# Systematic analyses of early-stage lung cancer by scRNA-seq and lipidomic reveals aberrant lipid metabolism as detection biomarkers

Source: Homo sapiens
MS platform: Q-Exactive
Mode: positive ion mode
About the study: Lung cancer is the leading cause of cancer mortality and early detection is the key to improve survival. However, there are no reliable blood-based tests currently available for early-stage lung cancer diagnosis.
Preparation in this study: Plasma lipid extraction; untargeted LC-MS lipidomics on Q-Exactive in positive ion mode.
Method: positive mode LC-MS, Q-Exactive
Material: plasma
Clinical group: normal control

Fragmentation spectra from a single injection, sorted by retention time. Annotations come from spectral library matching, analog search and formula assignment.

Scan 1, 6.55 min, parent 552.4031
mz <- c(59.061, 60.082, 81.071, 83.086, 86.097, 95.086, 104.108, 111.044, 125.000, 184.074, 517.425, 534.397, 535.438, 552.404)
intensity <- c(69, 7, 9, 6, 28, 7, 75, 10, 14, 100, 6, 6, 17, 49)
Lipid: LPC 20:0 (C28H58NO7P, [M+H]+).
Fragment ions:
60.082 C3H10N+
81.071 C6H9+
83.086 C6H11+
86.097 C5H12N+
95.086 C7H11+
104.108 C5H14NO+
111.044 C6H7O2+
125.000 C2H6O4P+
534.397 C28H57NO6P+ (H2O lost)
552.404 C28H59NO7P+ precursor

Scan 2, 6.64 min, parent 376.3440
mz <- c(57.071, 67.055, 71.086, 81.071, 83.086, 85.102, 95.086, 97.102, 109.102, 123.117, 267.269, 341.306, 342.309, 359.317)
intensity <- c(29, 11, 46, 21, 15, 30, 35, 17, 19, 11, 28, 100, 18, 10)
Tentative: MG 18:0 (C21H42O4, [M+NH4]+). Branching and the place of the chain on the backbone are not determined. Class: monoacylglycerol.
Fragment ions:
71.086 C5H11+
81.071 C6H9+
83.086 C6H11+
85.102 C6H13+
95.086 C7H11+
97.102 C7H13+
109.102 C8H13+
123.117 C9H15+
267.269 C18H35O+
341.306 C21H41O3+ (H2O + NH3 lost)

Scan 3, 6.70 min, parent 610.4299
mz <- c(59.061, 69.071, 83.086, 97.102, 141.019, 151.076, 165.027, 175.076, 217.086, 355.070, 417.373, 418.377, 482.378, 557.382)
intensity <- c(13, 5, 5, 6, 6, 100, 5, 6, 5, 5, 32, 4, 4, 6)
Ion C34H60NO8+, likely [M+NH4]+ of C34H56O8; structure open. Likely class: Prenol lipids. Confidence 0.99.
Fragment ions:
69.071 C5H9+
83.086 C6H11+
97.102 C7H13+
141.019 C6H5O4+
151.076 C9H11O2+
175.076 C11H11O2+
217.086 C13H13O3+
417.373 C28H49O2+
Possible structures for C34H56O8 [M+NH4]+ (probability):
Cc1c(OC2OC(C(=O)O)C(O)C(O)C2O)cc2c(c1C)OC(C)(CCCC(C)CCCC(C)CCCC(C)C)CC2 (in silico) 11%
none of these 89%

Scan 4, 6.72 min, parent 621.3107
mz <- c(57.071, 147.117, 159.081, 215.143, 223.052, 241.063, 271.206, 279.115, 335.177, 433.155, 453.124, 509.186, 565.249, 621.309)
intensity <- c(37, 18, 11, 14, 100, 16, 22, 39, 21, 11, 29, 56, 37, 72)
Composition C33H51O7P2+; not identified further. Likely class: Benzene and substituted derivatives. Confidence 0.98.
Fragment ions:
57.071 C4H9+
147.117 C11H15+
159.081 C11H11O+
215.143 C15H19O+
241.063 C11H14O4P+
271.206 C19H27O+
433.155 C19H31O7P2+
453.124 C21H27O7P2+
509.186 C25H35O7P2+
565.249 C29H43O7P2+ (C4H8 lost)
621.309 C33H51O7P2+ precursor

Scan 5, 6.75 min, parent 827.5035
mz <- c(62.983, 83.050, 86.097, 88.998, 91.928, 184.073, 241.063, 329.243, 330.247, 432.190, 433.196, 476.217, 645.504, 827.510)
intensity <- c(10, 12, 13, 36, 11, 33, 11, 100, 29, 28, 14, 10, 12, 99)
No confident match or formula.

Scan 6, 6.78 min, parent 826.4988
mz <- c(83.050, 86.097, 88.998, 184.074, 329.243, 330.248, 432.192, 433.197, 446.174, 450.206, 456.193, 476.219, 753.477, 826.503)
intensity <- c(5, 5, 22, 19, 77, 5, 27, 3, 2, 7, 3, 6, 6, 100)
Not annotated.

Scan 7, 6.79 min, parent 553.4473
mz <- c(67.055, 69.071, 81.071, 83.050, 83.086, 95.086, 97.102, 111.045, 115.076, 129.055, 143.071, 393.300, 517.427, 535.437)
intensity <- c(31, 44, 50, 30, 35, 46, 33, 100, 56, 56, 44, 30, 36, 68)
The ion is best explained as C33H61O6+.
Fragment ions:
67.055 C5H7+
69.071 C5H9+
81.071 C6H9+
83.050 C5H7O+
83.086 C6H11+
95.086 C7H11+
97.102 C7H13+
111.045 C6H7O2+
115.076 C6H11O2+
129.055 C6H9O3+
143.071 C7H11O3+
393.300 C24H41O4+
517.427 C33H57O4+ (2 H2O lost)
535.437 C33H59O5+ (H2O lost)

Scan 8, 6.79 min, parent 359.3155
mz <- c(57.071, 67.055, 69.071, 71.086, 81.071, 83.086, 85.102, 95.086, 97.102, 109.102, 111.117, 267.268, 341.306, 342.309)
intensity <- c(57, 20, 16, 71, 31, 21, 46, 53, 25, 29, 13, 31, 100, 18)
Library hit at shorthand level: MG 18:0 | C21H42O4 | [M+H]+. Class: monoacylglycerol.
Fragment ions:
57.071 C4H9+
67.055 C5H7+
69.071 C5H9+
71.086 C5H11+
81.071 C6H9+
83.086 C6H11+
85.102 C6H13+
95.086 C7H11+
97.102 C7H13+
109.102 C8H13+
111.117 C8H15+
267.268 C18H35O+ (C3H8O3 lost)
341.306 C21H41O3+ (H2O lost)

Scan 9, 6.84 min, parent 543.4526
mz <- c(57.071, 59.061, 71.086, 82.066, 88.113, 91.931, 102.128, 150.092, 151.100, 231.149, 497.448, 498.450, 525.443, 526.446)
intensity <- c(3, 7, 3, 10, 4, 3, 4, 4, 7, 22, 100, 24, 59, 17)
Formula only (level 4): C34H58N2O3, [M+H]+.
Fragment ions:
59.061 C2H7N2+
82.066 C5H8N+
88.113 C5H14N+
150.092 C9H12NO+
231.149 C14H19N2O+
497.448 C33H57N2O+ (CH2O2 lost)
525.443 C34H57N2O2+ (H2O lost)

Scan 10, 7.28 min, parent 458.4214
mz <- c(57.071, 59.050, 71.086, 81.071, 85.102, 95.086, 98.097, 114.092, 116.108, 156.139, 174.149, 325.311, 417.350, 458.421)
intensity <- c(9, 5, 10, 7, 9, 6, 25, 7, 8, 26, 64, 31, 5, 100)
Composition C27H56NO4+; not identified further. Confidence 0.97.
Fragment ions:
57.071 C4H9+
59.050 C3H7O+
71.086 C5H11+
81.071 C6H9+
85.102 C6H13+
95.086 C7H11+
98.097 C6H12N+
114.092 C6H12NO+
116.108 C6H14NO+
156.139 C9H18NO+
174.149 C9H20NO2+
325.311 C21H41O2+
458.421 C27H56NO4+ precursor
Possible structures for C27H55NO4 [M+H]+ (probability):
CCCCCCCCCCCCCCCCCC(=O)OC(C)CN(CC(C)O)CC(C)O (in silico) 12%
none of these 88%

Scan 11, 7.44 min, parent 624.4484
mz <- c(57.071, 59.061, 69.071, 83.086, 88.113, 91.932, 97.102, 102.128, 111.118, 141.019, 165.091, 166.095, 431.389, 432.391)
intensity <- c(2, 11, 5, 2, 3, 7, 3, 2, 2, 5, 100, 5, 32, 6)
Ion C35H62NO8+, likely [M+NH4]+ of C35H58O8; structure open. Likely class: Prenol lipids. Confidence 0.99.
Fragment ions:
69.071 C5H9+
141.019 C6H5O4+
165.091 C10H13O2+
431.389 C29H51O2+
Possible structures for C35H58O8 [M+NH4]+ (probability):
Cc1c(C)c2c(c(C)c1OC1OC(C(=O)O)C(O)C(O)C1O)CCC(C)(CCCC(C)CCCC(C)CCCC(C)C)O2 (in silico) 21%
none of these 79%

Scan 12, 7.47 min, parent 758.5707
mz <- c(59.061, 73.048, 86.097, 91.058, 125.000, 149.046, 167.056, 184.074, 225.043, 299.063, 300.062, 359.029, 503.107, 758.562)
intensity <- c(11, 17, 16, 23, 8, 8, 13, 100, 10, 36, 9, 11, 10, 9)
Fragments are those of a phosphatidylcholine. Mass fits PC 34:2, C42H80NO8P, as [M+H]+. Sum composition; the individual chains are not resolved.
Fragment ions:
86.097 C5H12N+
125.000 C2H6O4P+
149.046 C5H9O5+
